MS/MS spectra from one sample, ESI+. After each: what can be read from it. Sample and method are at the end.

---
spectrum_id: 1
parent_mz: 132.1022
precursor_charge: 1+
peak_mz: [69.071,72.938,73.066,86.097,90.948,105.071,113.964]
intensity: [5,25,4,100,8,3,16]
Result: Likely formula C6H13NO2 ([M+H]+, ion C6H14NO2+). (p = 0.99). RT 7.1 min.
Peaks: m/z 86.097 C5H12N+ (CH2O2 lost); m/z 69.071 C5H9+ (CH5NO2 lost)
Ranked candidates for C6H13NO2 [M+H]+: Leucine, CC(C)CC(N)C(=O)O, p=0.25; Isoleucine, CCC(C)C(N)C(=O)O, p=0.11; Norleucine, CCCCC(N)C(=O)O, p=0.03; not listed, p=0.61

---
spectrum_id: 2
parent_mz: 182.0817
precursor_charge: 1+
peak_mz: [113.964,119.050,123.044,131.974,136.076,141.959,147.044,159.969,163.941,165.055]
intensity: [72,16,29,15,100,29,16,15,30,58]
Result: [M+H]+ of C9H11NO3: Tyrosine, NC(Cc1ccc(O)cc1)C(=O)O. (p = 0.92). RT 7.1 min.
Peaks: m/z 165.055 C9H9O3+ (NH3 lost); m/z 147.044 C9H7O2+ (H2O + NH3 lost); m/z 136.076 C8H10NO+ tyrosine immonium; m/z 123.044 C7H7O2+ (C2H5NO lost); m/z 119.050 C8H7O+ (CH5NO2 lost)
Ranked candidates for C9H11NO3 [M+H]+: Tyrosine, NC(Cc1ccc(O)cc1)C(=O)O, p=0.92; not listed, p=0.08

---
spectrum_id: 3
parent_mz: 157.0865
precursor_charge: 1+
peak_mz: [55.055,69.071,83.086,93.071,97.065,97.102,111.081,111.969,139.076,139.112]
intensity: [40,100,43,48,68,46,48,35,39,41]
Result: Ion formula C8H13O3+; adduct and structure open. (p = 0.99). RT 7.7 min.
Peaks: m/z 139.076 C8H11O2+ (H2O lost); m/z 111.081 C7H11O+ (CH2O2 lost); m/z 97.065 C6H9O+ (C2H4O2 lost); m/z 93.071 C7H9+ (CH2O2 + H2O lost); m/z 83.086 C6H11+ (C2H2O3 lost); m/z 69.071 C5H9+ (C3H4O3 lost); m/z 55.055 C4H7+

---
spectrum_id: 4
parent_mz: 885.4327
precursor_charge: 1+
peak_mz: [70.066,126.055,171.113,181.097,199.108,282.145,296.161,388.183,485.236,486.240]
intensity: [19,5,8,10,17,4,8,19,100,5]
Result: No annotation. RT 7.8 min.

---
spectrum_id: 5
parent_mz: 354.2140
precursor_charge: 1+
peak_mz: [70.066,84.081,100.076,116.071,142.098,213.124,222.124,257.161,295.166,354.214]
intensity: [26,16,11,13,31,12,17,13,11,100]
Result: Likely formula C16H27N5O4 ([M+H]+, ion C16H28N5O4+). (p = 0.98). RT 7.8 min.
Peaks: m/z 354.214 precursor; m/z 295.166 C15H23N2O4+ (CH5N3 lost); m/z 257.161 C11H21N4O3+ (C5H7NO lost); m/z 222.124 C11H16N3O2+; m/z 213.124 C10H17N2O3+; m/z 142.098 C6H12N3O+; m/z 116.071 C5H10NO2+; m/z 100.076 C5H10NO+; m/z 84.081 C5H10N+; m/z 70.066 C4H8N+

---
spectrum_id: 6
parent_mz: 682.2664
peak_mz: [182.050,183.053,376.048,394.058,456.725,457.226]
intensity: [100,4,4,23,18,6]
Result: No annotation. RT 7.9 min.

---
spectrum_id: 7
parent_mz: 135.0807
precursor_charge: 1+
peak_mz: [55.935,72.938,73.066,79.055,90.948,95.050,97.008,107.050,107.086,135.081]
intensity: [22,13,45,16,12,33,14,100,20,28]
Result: Ion formula C9H11O+; adduct and structure open. (p = 1.00). RT 7.9 min.
Peaks: m/z 135.081 precursor; m/z 107.086 C8H11+ (CO lost); m/z 107.050 C7H7O+ (C2H4 lost); m/z 95.050 C6H7O+ (C3H4 lost); m/z 79.055 C6H7+ (C3H4O lost)

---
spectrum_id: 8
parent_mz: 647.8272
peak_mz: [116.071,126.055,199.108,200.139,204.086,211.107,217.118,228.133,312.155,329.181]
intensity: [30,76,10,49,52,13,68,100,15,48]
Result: Unassigned. RT 7.9 min.

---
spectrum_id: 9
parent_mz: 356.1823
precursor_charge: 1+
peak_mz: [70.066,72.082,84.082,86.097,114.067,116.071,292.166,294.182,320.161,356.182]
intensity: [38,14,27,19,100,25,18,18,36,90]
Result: Ion formula C16H26N3O6+; adduct and structure open. (p = 0.98). RT 7.9 min.
Peaks: m/z 356.182 precursor; m/z 320.161 C16H22N3O4+ (2 H2O lost); m/z 294.182 C15H24N3O3+ (CH2O3 lost); m/z 292.166 C15H22N3O3+ (CH2O2 + H2O lost); m/z 114.067 C4H8N3O+; m/z 86.097 C5H12N+; m/z 84.082 C5H10N+; m/z 72.082 C4H10N+; m/z 70.066 C4H8N+

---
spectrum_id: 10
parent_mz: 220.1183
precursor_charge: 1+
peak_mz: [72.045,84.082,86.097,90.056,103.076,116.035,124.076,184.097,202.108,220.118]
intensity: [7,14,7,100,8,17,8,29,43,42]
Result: C9H17NO5, seen as [M+H]+. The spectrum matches pantothenic acid, CC(C)(CO)C(O)C(=O)NCCC(=O)O (MSI level 2). RT 8.0 min.
Peaks: m/z 220.118 precursor; m/z 202.108 C9H16NO4+ (H2O lost); m/z 184.097 C9H14NO3+ (2 H2O lost); m/z 124.076 C7H10NO+ (C2H8O4 lost); m/z 116.035 C4H6NO3+ (piece *C(=O)NCCC(=O)O); m/z 103.076 C5H11O2+ (piece *C(O)C(C)(C)CO); m/z 90.056 C3H8NO2+; m/z 86.097 C5H12N+; m/z 72.045 C3H6NO+

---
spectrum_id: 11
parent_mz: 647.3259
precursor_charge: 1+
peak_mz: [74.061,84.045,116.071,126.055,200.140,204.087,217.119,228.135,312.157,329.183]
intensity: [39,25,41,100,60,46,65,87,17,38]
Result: Ion formula C27H47N6O12+; adduct and structure open. Class: Carboxylic acids and derivatives. (p = 1.00). RT 8.1 min.
Peaks: m/z 312.157 C14H22N3O5+; m/z 228.135 C10H18N3O3+; m/z 217.119 C9H17N2O4+; m/z 204.087 C8H14NO5+; m/z 200.140 C9H18N3O2+; m/z 126.055 C6H8NO2+; m/z 116.071 C5H10NO2+; m/z 84.045 C4H6NO+; m/z 74.061 C3H8NO+

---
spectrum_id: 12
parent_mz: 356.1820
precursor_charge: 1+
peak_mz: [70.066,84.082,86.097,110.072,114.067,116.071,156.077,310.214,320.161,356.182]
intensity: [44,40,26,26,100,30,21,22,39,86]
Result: Ion formula C16H26N3O6+; adduct and structure open. (p = 0.98). RT 8.3 min.
Peaks: m/z 356.182 precursor; m/z 320.161 C16H22N3O4+ (2 H2O lost); m/z 156.077 C6H10N3O2+; m/z 114.067 C4H8N3O+; m/z 110.072 C5H8N3+; m/z 86.097 C5H12N+; m/z 84.082 C5H10N+; m/z 70.066 C4H8N+

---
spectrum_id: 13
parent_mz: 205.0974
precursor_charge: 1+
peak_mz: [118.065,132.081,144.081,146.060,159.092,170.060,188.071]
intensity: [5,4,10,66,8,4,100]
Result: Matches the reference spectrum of Tryptophan. Formula C11H12N2O2, ion [M+H]+, structure NC(Cc1c[nH]c2ccccc12)C(=O)O. Ambiguous: O=C(O)CNCc1c[nH]c2ccccc12 fits too. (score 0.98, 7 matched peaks). RT 8.4 min.
Peaks: m/z 188.071 C11H10NO2+ (NH3 lost); m/z 170.060 C11H8NO+ (H2O + NH3 lost); m/z 159.092 C10H11N2+ (CH2O2 lost); m/z 146.060 C9H8NO+ (C2H5NO lost); m/z 144.081 C10H10N+ (CH3NO2 lost); m/z 132.081 C9H10N+ (C2H3NO2 lost); m/z 118.065 C8H8N+ (C3H5NO2 lost)

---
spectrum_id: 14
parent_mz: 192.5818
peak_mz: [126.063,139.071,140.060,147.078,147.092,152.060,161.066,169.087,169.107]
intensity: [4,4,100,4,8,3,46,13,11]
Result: No confident match or formula. RT 8.4 min.

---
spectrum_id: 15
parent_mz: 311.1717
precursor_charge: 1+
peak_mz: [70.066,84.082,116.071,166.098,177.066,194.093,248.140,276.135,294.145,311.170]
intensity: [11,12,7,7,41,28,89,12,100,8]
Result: Ion formula C14H23N4O4+; adduct and structure open. (p = 0.98). RT 8.6 min.
Peaks: m/z 311.170 precursor; m/z 294.145 C14H20N3O4+ (NH3 lost); m/z 276.135 C14H18N3O3+ (H2O + NH3 lost); m/z 248.140 C13H18N3O2+ (CH5NO2 lost); m/z 194.093 C9H12N3O2+; m/z 177.066 C9H9N2O2+; m/z 166.098 C8H12N3O+; m/z 116.071 C5H10NO2+; m/z 84.082 C5H10N+; m/z 70.066 C4H8N+

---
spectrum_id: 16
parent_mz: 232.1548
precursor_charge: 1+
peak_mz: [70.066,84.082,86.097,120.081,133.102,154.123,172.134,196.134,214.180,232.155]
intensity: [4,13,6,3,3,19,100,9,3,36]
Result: Ion formula C11H22NO4+; adduct and structure open. (p = 1.00). RT 8.7 min.
Peaks: m/z 232.155 precursor; m/z 196.134 C11H18NO2+ (2 H2O lost); m/z 172.134 C9H18NO2+ (C2H4O2 lost); m/z 154.123 C9H16NO+ (C2H6O3 lost); m/z 86.097 C5H12N+; m/z 84.082 C5H10N+; m/z 70.066 C4H8N+

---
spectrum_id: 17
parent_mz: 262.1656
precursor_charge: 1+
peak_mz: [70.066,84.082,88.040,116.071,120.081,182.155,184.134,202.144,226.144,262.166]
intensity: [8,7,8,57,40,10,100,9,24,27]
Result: Likely formula C12H23NO5 ([M+H]+, ion C12H24NO5+). (p = 1.00). RT 8.7 min.
Peaks: m/z 262.166 precursor; m/z 226.144 C12H20NO3+ (2 H2O lost); m/z 202.144 C10H20NO3+ (C2H4O2 lost); m/z 184.134 C10H18NO2+ (C2H6O3 lost); m/z 182.155 C11H20NO+ (CH4O4 lost); m/z 120.081 C8H10N+; m/z 116.071 C5H10NO2+; m/z 88.040 C3H6NO2+; m/z 84.082 C5H10N+; m/z 70.066 C4H8N+

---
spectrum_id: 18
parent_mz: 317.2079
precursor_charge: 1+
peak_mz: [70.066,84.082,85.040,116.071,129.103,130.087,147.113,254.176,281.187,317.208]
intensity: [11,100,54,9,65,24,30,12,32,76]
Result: Likely formula C15H28N2O5 ([M+H]+, ion C15H29N2O5+). (p = 0.99). RT 8.7 min.
Peaks: m/z 317.208 precursor; m/z 281.187 C15H25N2O3+ (2 H2O lost); m/z 254.176 C14H24NO3+ (CH5NO2 lost); m/z 147.113 C6H15N2O2+; m/z 130.087 C6H12NO2+; m/z 129.103 C6H13N2O+; m/z 116.071 C5H10NO2+; m/z 85.040 C3H5N2O+; m/z 84.082 C5H10N+; m/z 70.066 C4H8N+
Ranked candidates for C15H28N2O5 [M+H]+: 9-[[(1S)-5-amino-1-carboxypentyl]amino]-9-oxononanoic acid, NCCCCC(NC(=O)CCCCCCCC(=O)O)C(=O)O (in silico), p=0.13; 9-[[(5S)-5-amino-5-carboxypentyl]amino]-9-oxononanoic acid, NC(CCCCNC(=O)CCCCCCCC(=O)O)C(=O)O, p=0.08; not listed, p=0.79

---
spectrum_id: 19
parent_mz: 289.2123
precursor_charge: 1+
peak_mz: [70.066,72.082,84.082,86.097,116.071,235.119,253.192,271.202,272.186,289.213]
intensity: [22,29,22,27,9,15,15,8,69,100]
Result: Ion formula C14H29N2O4+; adduct and structure open. (p = 1.00). RT 8.7 min.
Peaks: m/z 289.213 precursor; m/z 272.186 C14H26NO4+ (NH3 lost); m/z 271.202 C14H27N2O3+ (H2O lost); m/z 253.192 C14H25N2O2+ (2 H2O lost); m/z 116.071 C5H10NO2+; m/z 86.097 C5H12N+; m/z 84.082 C5H10N+; m/z 72.082 C4H10N+; m/z 70.066 C4H8N+

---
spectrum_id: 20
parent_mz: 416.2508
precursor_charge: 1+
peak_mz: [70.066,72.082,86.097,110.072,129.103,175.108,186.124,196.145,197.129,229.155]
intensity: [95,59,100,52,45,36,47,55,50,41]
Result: Likely formula C18H33N5O6 ([M+H]+, ion C18H34N5O6+). (p = 0.98). RT 8.8 min.
Peaks: m/z 229.155 C11H21N2O3+; m/z 197.129 C10H17N2O2+; m/z 196.145 C10H18N3O+; m/z 186.124 C8H16N3O2+; m/z 175.108 C7H15N2O3+; m/z 129.103 C6H13N2O+; m/z 110.072 C5H8N3+; m/z 86.097 C5H12N+; m/z 72.082 C4H10N+; m/z 70.066 C4H8N+

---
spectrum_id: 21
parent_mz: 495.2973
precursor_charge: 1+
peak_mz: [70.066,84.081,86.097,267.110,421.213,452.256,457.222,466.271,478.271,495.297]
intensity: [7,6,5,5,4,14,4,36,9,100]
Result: Likely formula C28H38N4O4 ([M+H]+, ion C28H39N4O4+). (p = 0.92). RT 8.8 min.
Peaks: m/z 495.297 precursor; m/z 478.271 C28H36N3O4+ (NH3 lost); m/z 466.271 C27H36N3O4+ (CH3N lost); m/z 452.256 C26H34N3O4+ (C2H5N lost); m/z 421.213 C25H29N2O4+ (C3H10N2 lost); m/z 267.110 C11H15N4O4+; m/z 86.097 C5H12N+; m/z 84.081 C5H10N+; m/z 70.066 C4H8N+
Ranked candidates for C28H38N4O4 [M+H]+: O=C1CC2NCCCNCCCCN(CCCN1)C(=O)CCc1ccc(O)c(c1)Oc1ccc2cc1 (in silico), p=0.11; O=C1CC(c2ccc(O)cc2)NCCCNCCCCN(C(=O)C=Cc2ccc(O)cc2)CCCN1, p=0.04; O=C1CC2NCCCNCCCCN(CCCN1)C(=O)C(Cc1ccc(O)cc1)c1cc2ccc1O (in silico), p=0.03; not listed, p=0.82

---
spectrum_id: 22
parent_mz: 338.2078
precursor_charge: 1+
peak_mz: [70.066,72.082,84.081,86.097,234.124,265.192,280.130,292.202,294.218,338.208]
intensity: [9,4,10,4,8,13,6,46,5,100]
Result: Likely formula C17H27N3O4 ([M+H]+, ion C17H28N3O4+). (p = 0.80). RT 8.8 min.
Peaks: m/z 338.208 precursor; m/z 294.218 C16H28N3O2+ (CO2 lost); m/z 292.202 C16H26N3O2+ (CH2O2 lost); m/z 280.130 C13H18N3O4+ (C4H10 lost); m/z 265.192 C15H25N2O2+ (C2H3NO2 lost); m/z 234.124 C12H16N3O2+; m/z 86.097 C5H12N+; m/z 84.081 C5H10N+; m/z 72.082 C4H10N+; m/z 70.066 C4H8N+

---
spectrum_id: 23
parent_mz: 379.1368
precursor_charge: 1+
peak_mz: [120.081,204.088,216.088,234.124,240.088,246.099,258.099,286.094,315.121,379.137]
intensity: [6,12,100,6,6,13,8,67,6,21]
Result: Likely formula C15H18N6O6 ([M+H]+, ion C15H19N6O6+). (p = 0.91). RT 8.8 min.
Peaks: m/z 379.137 precursor; m/z 315.121 C14H15N6O3+ (CH2O2 + H2O lost); m/z 286.094 C13H12N5O3+ (C2H7NO3 lost); m/z 234.124 C12H16N3O2+; m/z 120.081 C8H10N+
Ranked candidates for C15H18N6O6 [M+H]+: COC(=O)NC(C(=O)O)C(O)Cc1c(C)nc2n(C)c3nc[nH]c3c(=O)n12 (in silico), p=0.22; not listed, p=0.78

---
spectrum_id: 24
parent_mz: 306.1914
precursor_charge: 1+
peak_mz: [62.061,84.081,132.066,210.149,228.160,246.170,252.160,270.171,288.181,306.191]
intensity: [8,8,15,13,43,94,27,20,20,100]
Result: Likely formula C14H27NO6 ([M+H]+, ion C14H28NO6+). (p = 0.98). RT 8.9 min.
Peaks: m/z 306.191 precursor; m/z 288.181 C14H26NO5+ (H2O lost); m/z 270.171 C14H24NO4+ (2 H2O lost); m/z 252.160 C14H22NO3+ (3 H2O lost); m/z 246.170 C12H24NO4+ (C2H4O2 lost); m/z 228.160 C12H22NO3+ (C2H6O3 lost); m/z 210.149 C12H20NO2+ (C2H8O4 lost); m/z 132.066 C5H10NO3+; m/z 84.081 C5H10N+; m/z 62.061 C2H8NO+

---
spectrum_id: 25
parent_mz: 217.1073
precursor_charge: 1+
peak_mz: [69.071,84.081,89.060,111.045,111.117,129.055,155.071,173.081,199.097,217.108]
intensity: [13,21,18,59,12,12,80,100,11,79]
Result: Formula only (level 4): C10H16O5, [M+H]+. RT 8.9 min.
Peaks: m/z 217.108 precursor; m/z 199.097 C10H15O4+ (H2O lost); m/z 173.081 C8H13O4+ (C2H4O lost); m/z 155.071 C8H11O3+ (C2H6O2 lost); m/z 129.055 C6H9O3+ (C4H8O2 lost); m/z 111.117 C8H15+; m/z 111.045 C6H7O2+; m/z 89.060 C4H9O2+; m/z 69.071 C5H9+

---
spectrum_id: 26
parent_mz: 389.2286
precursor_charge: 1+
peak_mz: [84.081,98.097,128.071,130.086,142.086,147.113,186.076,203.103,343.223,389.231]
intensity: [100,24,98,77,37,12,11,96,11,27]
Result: Likely formula C18H32N2O7 ([M+H]+, ion C18H33N2O7+). (p = 0.95). RT 8.9 min.
Peaks: m/z 389.231 precursor; m/z 343.223 C17H31N2O5+ (CH2O2 lost); m/z 203.103 C8H15N2O4+; m/z 186.076 C8H12NO4+; m/z 147.113 C6H15N2O2+; m/z 142.086 C7H12NO2+; m/z 130.086 C6H12NO2+; m/z 128.071 C6H10NO2+; m/z 98.097 C6H12N+; m/z 84.081 C5H10N+

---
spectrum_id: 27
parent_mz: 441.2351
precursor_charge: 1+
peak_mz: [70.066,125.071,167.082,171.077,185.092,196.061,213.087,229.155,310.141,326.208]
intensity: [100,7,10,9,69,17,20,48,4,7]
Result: Likely formula C20H32N4O7 ([M+H]+, ion C20H33N4O7+). (p = 1.00). RT 8.9 min.
Peaks: m/z 326.208 C16H28N3O4+; m/z 310.141 C14H20N3O5+; m/z 229.155 C11H21N2O3+; m/z 213.087 C9H13N2O4+; m/z 196.061 C9H10NO4+; m/z 185.092 C8H13N2O3+; m/z 171.077 C7H11N2O3+; m/z 167.082 C8H11N2O2+; m/z 125.071 C6H9N2O+; m/z 70.066 C4H8N+

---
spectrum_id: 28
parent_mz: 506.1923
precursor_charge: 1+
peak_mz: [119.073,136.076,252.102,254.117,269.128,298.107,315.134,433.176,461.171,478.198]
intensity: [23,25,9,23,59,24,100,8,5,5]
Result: Likely formula C27H27N3O7 ([M+H]+, ion C27H28N3O7+). (p = 0.98). RT 8.9 min.
Peaks: m/z 478.198 C26H28N3O6+ (CO lost); m/z 461.171 C26H25N2O6+ (CH3NO lost); m/z 433.176 C25H25N2O5+ (C2H3NO2 lost); m/z 315.134 C17H19N2O4+; m/z 298.107 C17H16NO4+; m/z 269.128 C16H17N2O2+; m/z 254.117 C16H16NO2+; m/z 252.102 C16H14NO2+; m/z 136.076 C8H10NO+; m/z 119.073 C8H9N+•
Ranked candidates for C27H27N3O7 [M+H]+: NC1Cc2ccc(O)c(c2)Oc2ccc(cc2)CC(C(=O)O)NC(=O)C(Cc2ccc(O)cc2)NC1=O (in silico), p=0.14; NC1Cc2ccc(cc2)Oc2cc(ccc2O)CC(C(=O)O)N=C(O)C(Cc2ccc(O)cc2)N=C1O (in silico), p=0.03; not listed, p=0.83

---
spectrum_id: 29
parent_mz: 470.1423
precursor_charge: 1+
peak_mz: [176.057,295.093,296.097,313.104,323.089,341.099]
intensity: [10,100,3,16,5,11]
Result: Likely formula C20H19N7O7 ([M+H]+, ion C20H20N7O7+). (p = 0.97). RT 8.9 min.
Peaks: m/z 341.099 C15H13N6O4+
Ranked candidates for C20H19N7O7 [M+H]+: N=c1nc(O)c2nc(CN(C=O)c3ccc(C(=O)NC(CCC(=O)O)C(=O)O)cc3)cnc2[nH]1, p=0.45; not listed, p=0.55

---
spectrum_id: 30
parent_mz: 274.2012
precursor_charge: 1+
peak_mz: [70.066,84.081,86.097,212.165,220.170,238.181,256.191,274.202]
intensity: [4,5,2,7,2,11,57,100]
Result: Likely formula C14H27NO4 ([M+H]+, ion C14H28NO4+). (p = 0.95). RT 8.9 min.
Peaks: m/z 274.202 precursor; m/z 256.191 C14H26NO3+ (H2O lost); m/z 238.181 C14H24NO2+ (2 H2O lost); m/z 212.165 C12H22NO2+ (C2H6O2 lost); m/z 84.081 C5H10N+; m/z 70.066 C4H8N+

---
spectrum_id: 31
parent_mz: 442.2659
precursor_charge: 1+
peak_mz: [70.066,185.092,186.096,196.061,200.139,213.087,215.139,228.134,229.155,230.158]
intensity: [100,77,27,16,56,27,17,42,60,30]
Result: Likely formula C20H35N5O6 ([M+H]+, ion C20H36N5O6+). (p = 0.96). RT 9.0 min.
Peaks: m/z 228.134 C10H18N3O3+; m/z 215.139 C10H19N2O3+; m/z 213.087 C9H13N2O4+; m/z 200.139 C9H18N3O2+; m/z 196.061 C9H10NO4+; m/z 185.092 C8H13N2O3+; m/z 70.066 C4H8N+

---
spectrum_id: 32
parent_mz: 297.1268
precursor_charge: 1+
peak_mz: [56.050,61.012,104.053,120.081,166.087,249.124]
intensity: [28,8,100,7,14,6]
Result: Level 2: H-Met-Phe-OH | C14H20N2O3S | [M+H]+ | N(C(=O)C(N)CCSC)C(Cc1ccccc1)C(=O)O. RT 9.0 min.
Peaks: m/z 249.124 C13H17N2O3+ (CH4S lost); m/z 166.087 C9H12NO2+ (piece *NC(Cc1ccccc1)C(=O)O); m/z 120.081 C8H10N+ phenylalanine immonium; m/z 104.053 C4H10NS+ (piece *C(N)CCSC); m/z 61.012 C2H5S+; m/z 56.050 C3H6N+

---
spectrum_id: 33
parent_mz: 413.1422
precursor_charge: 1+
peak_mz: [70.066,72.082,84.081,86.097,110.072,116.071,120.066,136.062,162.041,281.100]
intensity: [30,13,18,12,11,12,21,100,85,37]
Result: [M+H]+ of C15H20N6O8. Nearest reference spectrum N6-Threonylcarbamoyladenosine, CC(O)C(NC(=O)Nc1ncnc2c1ncn2C1OC(CO)C(O)C1O)C(=O)O; the fit is partial, so an isomer is as likely. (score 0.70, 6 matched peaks). RT 9.0 min.
Peaks: m/z 281.100 C10H13N6O4+; m/z 120.066 C4H10NO3+

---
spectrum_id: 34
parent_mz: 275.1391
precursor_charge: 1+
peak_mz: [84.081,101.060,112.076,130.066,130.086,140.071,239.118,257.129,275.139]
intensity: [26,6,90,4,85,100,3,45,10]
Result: Likely formula C15H18N2O3 ([M+H]+, ion C15H19N2O3+). (p = 0.96). RT 9.0 min.
Peaks: m/z 275.139 precursor; m/z 257.129 C15H17N2O2+ (H2O lost); m/z 140.071 C7H10NO2+; m/z 130.086 C6H12NO2+; m/z 112.076 C6H10NO+; m/z 101.060 C5H9O2+; m/z 84.081 C5H10N+
Ranked candidates for C15H18N2O3 [M+H]+: O=C(O)CCCCNCC(=O)c1c[nH]c2ccccc12 (in silico), p=0.10; not listed, p=0.90

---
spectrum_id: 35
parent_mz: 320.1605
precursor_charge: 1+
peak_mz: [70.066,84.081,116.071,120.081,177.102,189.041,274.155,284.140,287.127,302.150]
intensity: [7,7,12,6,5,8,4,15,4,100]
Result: Likely formula C16H21N3O4 ([M+H]+, ion C16H22N3O4+). (p = 0.89). RT 9.0 min.
Peaks: m/z 302.150 C16H20N3O3+ (H2O lost); m/z 284.140 C16H18N3O2+ (2 H2O lost); m/z 274.155 C15H20N3O2+ (CH2O2 lost); m/z 177.102 C10H13N2O+; m/z 120.081 C8H10N+; m/z 116.071 C5H10NO2+; m/z 84.081 C5H10N+; m/z 70.066 C4H8N+
Ranked candidates for C16H21N3O4 [M+H]+: Gly-Phe-Pro, NCC(=O)NC(Cc1ccccc1)C(=O)N1CCCC1C(=O)O, p=0.35; Phe-Gly-Pro, NC(Cc1ccccc1)C(=O)NCC(=O)N1CCCC1C(=O)O, p=0.08; not listed, p=0.57

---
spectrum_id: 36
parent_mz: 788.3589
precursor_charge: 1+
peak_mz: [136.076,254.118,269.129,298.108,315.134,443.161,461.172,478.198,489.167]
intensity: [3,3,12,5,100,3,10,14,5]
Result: Unknown. RT 9.0 min.

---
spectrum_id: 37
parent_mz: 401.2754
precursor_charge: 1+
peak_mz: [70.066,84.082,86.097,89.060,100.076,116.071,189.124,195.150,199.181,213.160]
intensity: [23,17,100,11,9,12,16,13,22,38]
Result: Likely formula C19H36N4O5 ([M+H]+, ion C19H37N4O5+). (p = 0.97). RT 9.0 min.
Peaks: m/z 213.160 C11H21N2O2+; m/z 199.181 C11H23N2O+; m/z 195.150 C11H19N2O+; m/z 189.124 C8H17N2O3+; m/z 116.071 C5H10NO2+; m/z 100.076 C5H10NO+; m/z 86.097 C5H12N+; m/z 84.082 C5H10N+; m/z 70.066 C4H8N+

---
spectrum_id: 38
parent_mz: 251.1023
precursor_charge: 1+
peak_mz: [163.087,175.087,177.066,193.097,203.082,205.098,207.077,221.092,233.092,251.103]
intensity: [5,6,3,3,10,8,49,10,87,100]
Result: Ion formula C12H15N2O4+; adduct and structure open. (p = 0.99). RT 9.1 min.
Peaks: m/z 251.103 precursor; m/z 233.092 C12H13N2O3+ (H2O lost); m/z 221.092 C11H13N2O3+ (CH2O lost); m/z 207.077 C10H11N2O3+ (C2H4O lost); m/z 205.098 C11H13N2O2+ (CH2O2 lost); m/z 203.082 C11H11N2O2+ (CH4O2 lost); m/z 175.087 C10H11N2O+ (C2H4O3 lost); m/z 163.087 C9H11N2O+ (C3H4O3 lost)

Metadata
Organism or sample type: Mus musculus
Instrument: Q-Exactive
Study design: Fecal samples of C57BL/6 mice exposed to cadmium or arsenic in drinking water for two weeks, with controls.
Time: 2 weeks exposure
Medium: drinking water
Material: feces
Strain: C57BL/6
Method: nanoLC Q-Exactive positive DDA
Project: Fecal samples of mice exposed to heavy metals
